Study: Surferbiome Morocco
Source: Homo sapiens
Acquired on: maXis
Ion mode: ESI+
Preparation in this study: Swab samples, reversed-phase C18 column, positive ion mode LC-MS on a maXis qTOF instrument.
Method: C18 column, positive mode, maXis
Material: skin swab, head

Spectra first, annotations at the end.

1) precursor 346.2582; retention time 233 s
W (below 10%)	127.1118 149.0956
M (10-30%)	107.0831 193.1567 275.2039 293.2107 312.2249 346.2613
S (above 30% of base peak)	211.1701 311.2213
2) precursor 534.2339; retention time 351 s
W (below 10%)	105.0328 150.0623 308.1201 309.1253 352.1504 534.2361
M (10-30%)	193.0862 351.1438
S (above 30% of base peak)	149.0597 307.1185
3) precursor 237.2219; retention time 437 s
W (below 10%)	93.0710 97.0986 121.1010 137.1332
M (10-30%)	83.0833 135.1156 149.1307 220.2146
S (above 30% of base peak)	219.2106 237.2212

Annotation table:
1 (346.2582): Likely formula C18H32O5 ([M+NH4]+, ion C18H36NO5+). (p = 0.94).
Peak assignments: 127.1118 C8H15O+; 149.0956 C10H13O+; 211.1701 C13H23O2+; 275.2039 C18H27O2+ (loss of H9NO3); 293.2107 C18H29O3+ (loss of 2 H2O + NH3); 311.2213 C18H31O4+ (loss of H2O + NH3); 346.2613 C18H36NO5+ precursor
2 (534.2339): Likely formula C27H32O10 ([M+NH4]+, ion C27H36NO10+). Likely class: Benzene and substituted derivatives.
Ranked candidates for C27H32O10 [M+NH4]+: O=C(CCCC(=O)OCCOCCOC(=O)c1ccccc1)OCCOCCOC(=O)c1ccccc1 (in silico) (0.20); other (0.80)
Peak assignments: 105.0328 C7H5O+; 149.0597 C9H9O2+; 193.0862 C11H13O3+; 307.1185 C16H19O6+; 351.1438 C18H23O7+; 534.2361 C27H36NO10+ precursor
3 (237.2219): Ion formula C16H29O+; adduct and structure open.
Ranked candidates for C16H28O [M+H]+: Ambroxide, CC1(C)CCCC2(C)C1CCC1(C)OCCC12 (0.09); other (0.91)
Peak assignments: 93.0710 C7H9+; 121.1010 C9H13+; 137.1332 C10H17+; 219.2106 C16H27+ (loss of H2O); 237.2212 C16H29O+ precursor
